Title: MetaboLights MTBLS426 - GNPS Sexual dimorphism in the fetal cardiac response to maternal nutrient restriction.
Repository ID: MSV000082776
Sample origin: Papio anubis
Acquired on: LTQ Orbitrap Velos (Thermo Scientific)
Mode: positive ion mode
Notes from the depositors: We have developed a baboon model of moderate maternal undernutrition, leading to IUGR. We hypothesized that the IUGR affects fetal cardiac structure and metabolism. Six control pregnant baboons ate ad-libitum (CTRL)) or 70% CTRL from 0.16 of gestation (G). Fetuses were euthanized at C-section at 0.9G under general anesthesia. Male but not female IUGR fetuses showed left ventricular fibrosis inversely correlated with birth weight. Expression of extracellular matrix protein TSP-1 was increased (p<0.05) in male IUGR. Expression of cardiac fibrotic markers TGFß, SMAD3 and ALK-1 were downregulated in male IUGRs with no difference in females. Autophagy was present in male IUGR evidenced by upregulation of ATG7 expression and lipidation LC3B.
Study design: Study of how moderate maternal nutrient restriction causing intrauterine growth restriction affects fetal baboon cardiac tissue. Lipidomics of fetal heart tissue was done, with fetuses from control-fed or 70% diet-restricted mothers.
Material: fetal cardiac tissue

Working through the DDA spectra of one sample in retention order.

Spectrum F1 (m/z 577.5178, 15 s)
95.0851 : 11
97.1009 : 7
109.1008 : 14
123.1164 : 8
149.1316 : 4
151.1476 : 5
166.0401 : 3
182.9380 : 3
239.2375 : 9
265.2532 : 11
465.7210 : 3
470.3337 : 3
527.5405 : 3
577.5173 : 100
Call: The ion is C37H69O4+. Estimated probability 0.98.
Peak formulas, by exact mass: 577.5173 precursor; 265.2532 C18H33O+; 239.2375 C16H31O+; 151.1476 C11H19+; 149.1316 C11H17+; 123.1164 C9H15+; 109.1008 C8H13+; 97.1009 C7H13+; 95.0851 C7H11+

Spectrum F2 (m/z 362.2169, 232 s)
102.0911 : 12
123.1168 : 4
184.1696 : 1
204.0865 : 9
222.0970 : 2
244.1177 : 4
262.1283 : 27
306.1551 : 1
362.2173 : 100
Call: Formula only (level 4): C17H31NO7, [M+H]+.
Peak formulas, by exact mass: 362.2173 precursor; 306.1551 C13H24NO7+ (loss of C4H8); 262.1283 C11H20NO6+ (loss of C6H12O); 244.1177 C11H18NO5+ (loss of C6H14O2); 222.0970 C8H16NO6+ (loss of C9H16O); 204.0865 C8H14NO5+ (loss of C9H18O2); 184.1696 C11H22NO+ (loss of C6H10O6); 123.1168 C9H15+; 102.0911 C5H12NO+

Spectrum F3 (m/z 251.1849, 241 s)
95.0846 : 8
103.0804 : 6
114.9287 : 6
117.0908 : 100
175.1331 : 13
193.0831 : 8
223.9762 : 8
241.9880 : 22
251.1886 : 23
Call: Likely formula C12H26O5 ([M+H]+, ion C12H27O5+). Class: Organooxygen compounds. Estimated probability 0.93.
Peak formulas, by exact mass: 175.1331 C9H19O3+ (loss of C3H8O2); 117.0908 C6H13O2+ (loss of C6H14O3); 95.0846 C7H11+ (loss of C5H16O5)
Chance of each structure for C12H26O5 [M+H]+: Tetrapropylene glycol, CC(O)COC(C)COC(C)COC(C)CO (0.45); CC(O)COC(C)COCC(C)OCC(C)O (0.08); CC(O)COCC(C)OC(C)COCC(C)O (0.07); 1-[2-[2-(2-hydroxypropoxy)propoxy]propoxy]propan-2-ol, CC(O)COCC(C)OCC(C)OCC(C)O (0.05); CC(CO)OC(C)COCC(C)OC(C)CO (in silico) (0.03); not listed (0.32)

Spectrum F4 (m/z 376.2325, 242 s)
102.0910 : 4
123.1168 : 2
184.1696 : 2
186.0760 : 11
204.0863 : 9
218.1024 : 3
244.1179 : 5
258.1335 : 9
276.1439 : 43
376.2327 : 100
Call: Ion C18H34NO7+; neutral C18H33NO7, RDBE 3; structure open.
Peak formulas, by exact mass: 376.2327 precursor; 276.1439 C12H22NO6+ (loss of C6H12O); 258.1335 C12H20NO5+ (loss of C6H14O2); 244.1179 C11H18NO5+ (loss of C7H16O2); 218.1024 C9H16NO5+ (loss of C9H18O2); 204.0863 C8H14NO5+ (loss of C10H20O2); 186.0760 C8H12NO4+ (loss of C10H22O3); 184.1696 C11H22NO+ (loss of C7H12O6); 123.1168 C9H15+; 102.0910 C5H12NO+

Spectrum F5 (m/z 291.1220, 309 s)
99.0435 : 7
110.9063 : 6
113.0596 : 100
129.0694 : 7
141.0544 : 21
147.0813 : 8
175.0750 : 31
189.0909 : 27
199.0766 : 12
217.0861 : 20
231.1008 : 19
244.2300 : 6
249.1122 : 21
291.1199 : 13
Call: The ion is C16H19O5+. Estimated probability 0.98.
Peak formulas, by exact mass: 291.1199 precursor; 249.1122 C14H17O4+ (loss of C2H2O); 231.1008 C14H15O3+ (loss of C2H4O2); 217.0861 C13H13O3+ (loss of C3H6O2); 189.0909 C12H13O2+ (loss of C4H6O3); 175.0750 C11H11O2+ (loss of C5H8O3); 141.0544 C7H9O3+ (loss of C9H10O2); 129.0694 C10H9+ (loss of C6H10O5); 113.0596 C6H9O2+ (loss of C10H10O3); 99.0435 C5H7O2+ (loss of C11H12O3)

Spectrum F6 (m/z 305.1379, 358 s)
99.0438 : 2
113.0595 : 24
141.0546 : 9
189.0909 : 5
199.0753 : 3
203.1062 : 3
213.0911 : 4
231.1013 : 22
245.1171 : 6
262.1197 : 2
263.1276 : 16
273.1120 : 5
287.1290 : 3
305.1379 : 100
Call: The ion is C17H21O5+. Estimated probability 0.99.
Peak formulas, by exact mass: 305.1379 precursor; 273.1120 C16H17O4+ (loss of CH4O); 263.1276 C15H19O4+ (loss of C2H2O); 245.1171 C15H17O3+ (loss of C2H4O2); 231.1013 C14H15O3+ (loss of C3H6O2); 213.0911 C14H13O2+ (loss of C3H8O3); 203.1062 C13H15O2+ (loss of C4H6O3); 199.0753 C13H11O2+ (loss of C4H10O3); 189.0909 C12H13O2+ (loss of C5H8O3); 141.0546 C7H9O3+ (loss of C10H12O2); 113.0595 C6H9O2+ (loss of C11H12O3); 99.0438 C5H7O2+

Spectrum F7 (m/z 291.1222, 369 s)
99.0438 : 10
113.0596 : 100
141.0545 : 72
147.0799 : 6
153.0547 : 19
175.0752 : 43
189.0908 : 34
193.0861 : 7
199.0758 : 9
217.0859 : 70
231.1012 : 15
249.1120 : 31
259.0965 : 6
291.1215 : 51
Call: The ion is C16H19O5+. Estimated probability 0.98.
Peak formulas, by exact mass: 291.1215 precursor; 259.0965 C15H15O4+ (loss of CH4O); 249.1120 C14H17O4+ (loss of C2H2O); 231.1012 C14H15O3+ (loss of C2H4O2); 217.0859 C13H13O3+ (loss of C3H6O2); 199.0758 C13H11O2+ (loss of C3H8O3); 193.0861 C11H13O3+ (loss of C5H6O2); 189.0908 C12H13O2+ (loss of C4H6O3); 175.0752 C11H11O2+ (loss of C5H8O3); 153.0547 C8H9O3+ (loss of C8H10O2); 147.0799 C10H11O+ (loss of C6H8O4); 141.0545 C7H9O3+ (loss of C9H10O2); 113.0596 C6H9O2+ (loss of C10H10O3); 99.0438 C5H7O2+ (loss of C11H12O3)

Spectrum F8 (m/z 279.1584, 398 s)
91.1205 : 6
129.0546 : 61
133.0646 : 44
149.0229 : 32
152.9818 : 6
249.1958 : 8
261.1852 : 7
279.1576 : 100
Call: Likely formula C16H22O4 ([M+H]+, ion C16H23O4+). Estimated probability 0.95.
Peak formulas, by exact mass: 279.1576 precursor; 149.0229 C8H5O3+ (loss of C8H18O); 133.0646 C9H9O+ (loss of C7H14O3); 129.0546 C6H9O3+ (loss of C10H14O)
Chance of each structure for C16H22O4 [M+H]+: Dibutyl phthalate, CCCCOC(=O)c1ccccc1C(=O)OCCCC (0.24); Diisobutyl phthalate, CC(C)COC(=O)c1ccccc1C(=O)OCC(C)C (0.06); not listed (0.70)

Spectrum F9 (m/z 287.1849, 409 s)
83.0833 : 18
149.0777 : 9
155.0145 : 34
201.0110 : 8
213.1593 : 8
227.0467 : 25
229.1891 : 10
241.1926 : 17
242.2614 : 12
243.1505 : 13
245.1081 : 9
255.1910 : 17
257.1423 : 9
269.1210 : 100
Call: Unknown.

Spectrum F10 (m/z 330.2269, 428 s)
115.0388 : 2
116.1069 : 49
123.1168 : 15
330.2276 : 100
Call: Likely formula C17H31NO5 ([M+H]+, ion C17H32NO5+). Class: Fatty Acyls. Estimated probability 0.95.
Peak formulas, by exact mass: 330.2276 precursor; 123.1168 C9H15+; 116.1069 C6H14NO+; 115.0388 C5H7O3+
Chance of each structure for C17H31NO5 [M+H]+: COCCN1C(C)(C)CC(OC(=O)CCCC(=O)O)CC1(C)C (in silico) (0.09); COCCN1C(C)(C)CC(OC(=O)CCC(=O)OC)CC1(C)C (in silico) (0.06); not listed (0.85)

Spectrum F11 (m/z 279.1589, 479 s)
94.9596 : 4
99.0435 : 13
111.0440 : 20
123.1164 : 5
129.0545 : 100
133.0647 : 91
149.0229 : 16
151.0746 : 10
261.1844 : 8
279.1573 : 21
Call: Likely formula C16H22O4 ([M+H]+, ion C16H23O4+). Estimated probability 0.95.
Peak formulas, by exact mass: 279.1573 precursor; 151.0746 C9H11O2+ (loss of C7H12O2); 149.0229 C8H5O3+ (loss of C8H18O); 133.0647 C9H9O+ (loss of C7H14O3); 129.0545 C6H9O3+ (loss of C10H14O); 123.1164 C9H15+ (loss of C7H8O4); 111.0440 C6H7O2+ (loss of C10H16O2); 99.0435 C5H7O2+ (loss of C11H16O2)
Chance of each structure for C16H22O4 [M+H]+: Dibutyl phthalate, CCCCOC(=O)c1ccccc1C(=O)OCCCC (0.24); Diisobutyl phthalate, CC(C)COC(=O)c1ccccc1C(=O)OCC(C)C (0.06); not listed (0.70)

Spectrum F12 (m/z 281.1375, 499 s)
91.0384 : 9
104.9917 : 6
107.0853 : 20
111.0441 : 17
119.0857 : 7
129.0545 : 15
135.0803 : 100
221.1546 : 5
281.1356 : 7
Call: The ion is C15H21O5+. Estimated probability 0.99.
Peak formulas, by exact mass: 281.1356 precursor; 135.0803 C9H11O+ (loss of C6H10O4); 129.0545 C6H9O3+ (loss of C9H12O2); 119.0857 C9H11+ (loss of C6H10O5); 111.0441 C6H7O2+ (loss of C9H14O3); 107.0853 C8H11+ (loss of C7H10O5); 91.0384 C3H7O3+ (loss of C12H14O2)
Chance of each structure for C15H22O6 [M+H-H2O]+: Cc1ccc(C2OC(CO)C(O)C(C(O)CO)O2)cc1C (0.10); Cc1ccc(C2OCC(O)C(C(O)C(O)CO)O2)cc1C (0.05); not listed (0.85)

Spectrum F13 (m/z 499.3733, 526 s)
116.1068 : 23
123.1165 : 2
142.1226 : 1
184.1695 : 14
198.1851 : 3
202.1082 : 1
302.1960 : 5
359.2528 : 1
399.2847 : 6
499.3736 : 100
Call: Likely formula C27H50N2O6 ([M+H]+, ion C27H51N2O6+). Estimated probability 0.94.
Peak formulas, by exact mass: 499.3736 precursor; 399.2847 C21H39N2O5+ (loss of C6H12O); 359.2528 C18H35N2O5+ (loss of C9H16O); 302.1960 C15H28NO5+ (loss of C12H23NO); 198.1851 C12H24NO+; 184.1695 C11H22NO+; 142.1226 C8H16NO+; 123.1165 C9H15+; 116.1068 C6H14NO+

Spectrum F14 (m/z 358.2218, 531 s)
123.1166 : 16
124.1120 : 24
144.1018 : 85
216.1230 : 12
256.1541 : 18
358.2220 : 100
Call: Formula only (level 4): ion C18H32NO6+; adduct uncertain.
Peak formulas, by exact mass: 358.2220 precursor; 256.1541 C13H22NO4+ (loss of C5H10O2); 216.1230 C10H18NO4+ (loss of C8H14O2); 144.1018 C7H14NO2+; 124.1120 C8H14N+; 123.1166 C9H15+

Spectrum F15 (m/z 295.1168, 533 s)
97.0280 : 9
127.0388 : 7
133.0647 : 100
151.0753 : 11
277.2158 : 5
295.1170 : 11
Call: The ion is C15H19O6+. Estimated probability 1.00.
Peak formulas, by exact mass: 295.1170 precursor; 151.0753 C9H11O2+ (loss of C6H8O4); 133.0647 C9H9O+ (loss of C6H10O5); 127.0388 C6H7O3+ (loss of C9H12O3); 97.0280 C5H5O2+ (loss of C10H14O4)

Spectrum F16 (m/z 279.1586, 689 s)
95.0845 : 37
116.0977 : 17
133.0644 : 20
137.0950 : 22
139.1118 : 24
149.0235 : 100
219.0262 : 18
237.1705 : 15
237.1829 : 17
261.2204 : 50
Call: Likely formula C16H22O4 ([M+H]+, ion C16H23O4+). Class: Benzene and substituted derivatives. Estimated probability 0.94.
Peak formulas, by exact mass: 149.0235 C8H5O3+ (loss of C8H18O); 139.1118 C9H15O+ (loss of C7H8O3); 137.0950 C9H13O+ (loss of C7H10O3); 133.0644 C9H9O+ (loss of C7H14O3); 95.0845 C7H11+ (loss of C9H12O4)
Chance of each structure for C16H22O4 [M+H]+: Dibutyl phthalate, CCCCOC(=O)c1ccccc1C(=O)OCCCC (0.30); Octyl hydrogen phthalate, CCCCCCCCOC(=O)c1ccccc1C(=O)O (0.04); not listed (0.66)

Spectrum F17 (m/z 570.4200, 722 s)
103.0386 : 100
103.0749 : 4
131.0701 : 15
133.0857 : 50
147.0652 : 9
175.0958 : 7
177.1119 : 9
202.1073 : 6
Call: Likely formula C28H56O10 ([M+NH4]+, ion C28H60NO10+). Estimated probability 0.97.
Peak formulas, by exact mass: 202.1073 C9H16NO4+; 177.1119 C8H17O4+; 175.0958 C8H15O4+; 147.0652 C6H11O4+; 133.0857 C6H13O3+; 131.0701 C6H11O3+; 103.0749 C5H11O2+; 103.0386 C4H7O3+
Chance of each structure for C28H56O10 [M+NH4]+: CCCCCCCCOCCOCCOCCOCCOCCOCCOCCOCC(=O)OC(C)(C)C (0.06); CCCCCCCCCCCCOCCOCCOCCOCCOCCOCCOCCOCC(=O)O (0.06); CCCCCCCCCCCCOC(=O)COCCOCCOCCOCCOCCOCCOCCO (in silico) (0.03); not listed (0.85)

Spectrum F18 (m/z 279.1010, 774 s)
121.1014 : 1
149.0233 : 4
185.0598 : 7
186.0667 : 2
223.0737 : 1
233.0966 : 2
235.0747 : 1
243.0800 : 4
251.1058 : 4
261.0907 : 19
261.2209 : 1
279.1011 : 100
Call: The ion is C18H15O3+. Estimated probability 0.99.
Peak formulas, by exact mass: 279.1011 precursor; 261.0907 C18H13O2+ (loss of H2O); 251.1058 C17H15O2+ (loss of CO); 243.0800 C18H11O+ (loss of 2 H2O); 235.0747 C16H11O2+ (loss of C2H4O); 233.0966 C17H13O+ (loss of CH2O2); 186.0667 C12H10O2+•; 185.0598 C12H9O2+ (loss of C6H6O); 149.0233 C8H5O3+ (loss of C10H10)

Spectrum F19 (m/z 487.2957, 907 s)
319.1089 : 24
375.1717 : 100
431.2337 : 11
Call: Likely formula C29H43O4P ([M+H]+, ion C29H44O4P+). Class: Organic phosphoric acids and derivatives. Estimated probability 0.94.
Peak formulas, by exact mass: 431.2337 C25H36O4P+ (loss of C4H8); 375.1717 C21H28O4P+ (loss of C8H16); 319.1089 C17H20O4P+ (loss of C12H24)
Chance of each structure for C29H43O4P [M+H]+: CC(C)(C)c1cc2c(c(C(C)(C)C)c1)OP(=O)(O)Oc1c(cc(C(C)(C)C)cc1C(C)(C)C)C2 (0.33); CC(C)(C)c1ccc2c(C(C)(C)C)c1Cc1c(C(C)(C)C)ccc(c1C(C)(C)C)OP(=O)(O)O2 (0.04); COP1(=O)Oc2c(cc(C(C)(C)C)cc2C(C)(C)C)-c2cc(C(C)(C)C)cc(C(C)(C)C)c2O1 (0.04); CC(C)(C)c1cc2c(c(C(C)(C)C)c1)Cc1c(cc(C(C)(C)C)cc1C(C)(C)C)OP(=O)(O)O2 (0.04); not listed (0.55)

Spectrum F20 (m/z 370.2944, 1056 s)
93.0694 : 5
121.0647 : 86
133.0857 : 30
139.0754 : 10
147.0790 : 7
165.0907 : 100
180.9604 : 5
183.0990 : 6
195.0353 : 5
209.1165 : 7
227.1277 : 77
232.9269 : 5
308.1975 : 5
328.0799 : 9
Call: Likely formula C21H36O4 ([M+NH4]+, ion C21H40NO4+). Class: Phenol ethers. Estimated probability 0.96.
Peak formulas, by exact mass: 227.1277 C12H19O4+ (loss of C9H21N); 165.0907 C10H13O2+; 139.0754 C8H11O2+; 121.0647 C8H9O+; 93.0694 C7H9+
Chance of each structure for C21H36O4 [M+NH4]+: CCCCCCC(C)(C)c1ccc(OCCOCCOCCO)cc1 (0.29); not listed (0.71)

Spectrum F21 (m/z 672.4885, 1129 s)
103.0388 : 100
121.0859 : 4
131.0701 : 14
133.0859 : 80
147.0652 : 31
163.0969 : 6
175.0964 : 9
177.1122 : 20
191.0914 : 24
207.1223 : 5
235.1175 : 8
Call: Likely formula C33H66O12 ([M+NH4]+, ion C33H70NO12+). Class: Carboxylic acids and derivatives. Estimated probability 0.99.
Peak formulas, by exact mass: 235.1175 C10H19O6+; 207.1223 C9H19O5+; 191.0914 C8H15O5+; 177.1122 C8H17O4+; 175.0964 C8H15O4+; 163.0969 C7H15O4+; 147.0652 C6H11O4+; 133.0859 C6H13O3+; 131.0701 C6H11O3+; 121.0859 C5H13O3+; 103.0388 C4H7O3+
Chance of each structure for C33H66O12 [M+NH4]+: CCCCCCCCCCCCCOCCOCCOCCOCCOCCOCCOCCOCCOCCOCC(=O)O (0.20); CCCCCCCCCCCCCOC(=O)COCCOCCOCCOCCOCCOCCOCCOCCOCCO (in silico) (0.04); not listed (0.76)

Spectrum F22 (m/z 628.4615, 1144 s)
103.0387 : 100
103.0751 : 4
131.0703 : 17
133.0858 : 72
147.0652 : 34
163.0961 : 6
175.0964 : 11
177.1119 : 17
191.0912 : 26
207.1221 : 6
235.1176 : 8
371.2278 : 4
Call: Likely formula C31H62O11 ([M+NH4]+, ion C31H66NO11+). Class: Carboxylic acids and derivatives. Estimated probability 0.95.
Peak formulas, by exact mass: 371.2278 C16H35O9+; 235.1176 C10H19O6+; 207.1221 C9H19O5+; 191.0912 C8H15O5+; 177.1119 C8H17O4+; 175.0964 C8H15O4+; 163.0961 C7H15O4+; 147.0652 C6H11O4+; 133.0858 C6H13O3+; 131.0703 C6H11O3+; 103.0751 C5H11O2+; 103.0387 C4H7O3+
Chance of each structure for C31H62O11 [M+NH4]+: CCCCCCCCCCCCCOCCOCCOCCOCCOCCOCCOCCOCCOCC(=O)O (0.11); not listed (0.89)

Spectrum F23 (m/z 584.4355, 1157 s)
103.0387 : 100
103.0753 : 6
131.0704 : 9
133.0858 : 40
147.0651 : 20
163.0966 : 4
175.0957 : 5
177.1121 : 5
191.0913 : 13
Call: Likely formula C29H58O10 ([M+NH4]+, ion C29H62NO10+). Class: Carboxylic acids and derivatives. Estimated probability 0.96.
Peak formulas, by exact mass: 191.0913 C8H15O5+; 177.1121 C8H17O4+; 175.0957 C8H15O4+; 163.0966 C7H15O4+; 147.0651 C6H11O4+; 133.0858 C6H13O3+; 131.0704 C6H11O3+; 103.0753 C5H11O2+; 103.0387 C4H7O3+
Chance of each structure for C29H58O10 [M+NH4]+: CCCCCCCCCCCCCOCCOCCOCCOCCOCCOCCOCCOCC(=O)O (0.12); not listed (0.88)

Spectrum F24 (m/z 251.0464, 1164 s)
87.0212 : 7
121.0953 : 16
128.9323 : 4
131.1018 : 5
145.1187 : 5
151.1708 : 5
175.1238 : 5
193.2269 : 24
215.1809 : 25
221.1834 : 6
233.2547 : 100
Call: Unassigned.

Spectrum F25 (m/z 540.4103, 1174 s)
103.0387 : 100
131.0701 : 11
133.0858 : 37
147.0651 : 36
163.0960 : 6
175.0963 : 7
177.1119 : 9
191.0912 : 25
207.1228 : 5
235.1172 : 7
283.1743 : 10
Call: Likely formula C27H54O9 ([M+NH4]+, ion C27H58NO9+). Class: Carboxylic acids and derivatives. Estimated probability 0.97.
Peak formulas, by exact mass: 283.1743 C12H27O7+; 235.1172 C10H19O6+; 207.1228 C9H19O5+; 191.0912 C8H15O5+; 177.1119 C8H17O4+; 175.0963 C8H15O4+; 163.0960 C7H15O4+; 147.0651 C6H11O4+; 133.0858 C6H13O3+; 131.0701 C6H11O3+; 103.0387 C4H7O3+

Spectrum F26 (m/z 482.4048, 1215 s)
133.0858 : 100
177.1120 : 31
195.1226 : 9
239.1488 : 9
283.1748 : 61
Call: Likely formula C25H52O7 ([M+NH4]+, ion C25H56NO7+). Class: Organooxygen compounds. Estimated probability 0.90.
Peak formulas, by exact mass: 283.1748 C12H27O7+ (loss of C13H29N); 239.1488 C10H23O6+; 195.1226 C8H19O5+
Chance of each structure for C25H52O7 [M+NH4]+: CCCCCCCCCCCCCOCCOCCOCCOCCOCCOCCO (0.24); CCCCCCCCCCCC(C)OCCOCCOCCOCCOCCOCCO (in silico) (0.08); not listed (0.68)

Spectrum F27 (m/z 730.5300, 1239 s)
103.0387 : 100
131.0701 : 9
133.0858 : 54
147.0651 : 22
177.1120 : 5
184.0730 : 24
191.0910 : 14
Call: Likely formula C36H72O13 ([M+NH4]+, ion C36H76NO13+). Class: Carboxylic acids and derivatives. Estimated probability 0.93.
Peak formulas, by exact mass: 191.0910 C8H15O5+; 184.0730 C9H12O4+•; 177.1120 C8H17O4+; 147.0651 C6H11O4+; 133.0858 C6H13O3+; 131.0701 C6H11O3+; 103.0387 C4H7O3+
Chance of each structure for C36H72O13 [M+NH4]+: CCCCCCCCCCCCCCOCCOCCOCCOCCOCCOCCOCCOCCOCCOCCOCC(=O)O (0.21); CCCCCCCCCCOCCOCCOCCOCCOCCOCCOCCOCCOCCOCCOCC(=O)OC(C)(C)C (0.16); CCCCCCCCCCCCCCOC(=O)COCCOCCOCCOCCOCCOCCOCCOCCOCCOCCO (in silico) (0.03); not listed (0.60)

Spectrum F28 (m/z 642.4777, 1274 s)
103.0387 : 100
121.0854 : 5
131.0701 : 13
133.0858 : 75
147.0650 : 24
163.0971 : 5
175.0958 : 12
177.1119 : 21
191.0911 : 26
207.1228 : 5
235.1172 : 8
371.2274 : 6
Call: Likely formula C32H64O11 ([M+NH4]+, ion C32H68NO11+). Class: Carboxylic acids and derivatives. Estimated probability 0.94.
Peak formulas, by exact mass: 371.2274 C16H35O9+; 235.1172 C10H19O6+; 207.1228 C9H19O5+; 191.0911 C8H15O5+; 177.1119 C8H17O4+; 175.0958 C8H15O4+; 163.0971 C7H15O4+; 147.0650 C6H11O4+; 133.0858 C6H13O3+; 131.0701 C6H11O3+; 121.0854 C5H13O3+; 103.0387 C4H7O3+
Chance of each structure for C32H64O11 [M+NH4]+: CCCCCCCCCCCCCCOCCOCCOCCOCCOCCOCCOCCOCCOCC(=O)O (0.07); CCCCCCCCCCOCCOCCOCCOCCOCCOCCOCCOCCOCC(=O)OC(C)(C)C (0.05); not listed (0.88)

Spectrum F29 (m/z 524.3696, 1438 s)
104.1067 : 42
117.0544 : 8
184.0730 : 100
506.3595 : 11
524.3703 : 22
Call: lysophosphatidylcholine; LPC 18:0; C26H54NO7P; [M+H]+.
Peak formulas, by exact mass: 524.3703 precursor; 506.3595 C26H53NO6P+ (loss of H2O); 184.0730 C5H15NO4P+; 117.0544 C5H9O3+; 104.1067 C5H14NO+

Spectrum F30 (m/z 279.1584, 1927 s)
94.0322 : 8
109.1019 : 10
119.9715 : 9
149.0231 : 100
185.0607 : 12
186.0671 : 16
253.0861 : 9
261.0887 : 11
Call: Likely formula C16H22O4 ([M+H]+, ion C16H23O4+). Class: Benzene and substituted derivatives. Estimated probability 0.96.
Peak formulas, by exact mass: 149.0231 C8H5O3+ (loss of C8H18O); 109.1019 C8H13+ (loss of C8H10O4)
Chance of each structure for C16H22O4 [M+H]+: Dibutyl phthalate, CCCCOC(=O)c1ccccc1C(=O)OCCCC (0.30); Octyl hydrogen phthalate, CCCCCCCCOC(=O)c1ccccc1C(=O)O (0.05); Diisobutyl phthalate, CC(C)COC(=O)c1ccccc1C(=O)OCC(C)C (0.04); 2-Methyl butyl propyl phthalate, CCCOC(=O)c1ccccc1C(=O)OCC(C)CC (0.03); not listed (0.58)

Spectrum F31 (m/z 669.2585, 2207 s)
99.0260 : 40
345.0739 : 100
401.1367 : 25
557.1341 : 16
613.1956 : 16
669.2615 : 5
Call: Level 4: C36H39F3N2O5S | [M+H]+.
Peak formulas, by exact mass: 669.2615 precursor; 613.1956 C32H32F3N2O5S+ (loss of C4H8); 557.1341 C28H24F3N2O5S+ (loss of C8H16)

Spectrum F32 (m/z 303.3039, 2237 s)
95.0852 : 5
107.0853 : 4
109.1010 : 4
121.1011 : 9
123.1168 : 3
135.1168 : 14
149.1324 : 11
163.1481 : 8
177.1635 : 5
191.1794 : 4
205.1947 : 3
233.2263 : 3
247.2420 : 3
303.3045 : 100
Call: The ion is C22H39+. Estimated probability 1.00.
Peak formulas, by exact mass: 303.3045 precursor; 247.2420 C18H31+ (loss of C4H8); 233.2263 C17H29+ (loss of C5H10); 205.1947 C15H25+ (loss of C7H14); 191.1794 C14H23+ (loss of C8H16); 177.1635 C13H21+ (loss of C9H18); 163.1481 C12H19+ (loss of C10H20); 149.1324 C11H17+ (loss of C11H22); 135.1168 C10H15+ (loss of C12H24); 123.1168 C9H15+ (loss of C13H24); 121.1011 C9H13+ (loss of C13H26); 109.1010 C8H13+ (loss of C14H26); 107.0853 C8H11+ (loss of C14H28); 95.0852 C7H11+

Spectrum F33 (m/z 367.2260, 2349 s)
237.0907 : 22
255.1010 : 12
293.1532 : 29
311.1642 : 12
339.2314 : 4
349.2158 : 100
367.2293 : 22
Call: The ion is C24H31O3+. Estimated probability 0.99.
Peak formulas, by exact mass: 367.2293 precursor; 349.2158 C24H29O2+ (loss of H2O); 339.2314 C23H31O2+ (loss of CO); 311.1642 C20H23O3+ (loss of C4H8); 293.1532 C20H21O2+ (loss of C4H10O); 255.1010 C16H15O3+ (loss of C8H16); 237.0907 C16H13O2+ (loss of C8H18O)
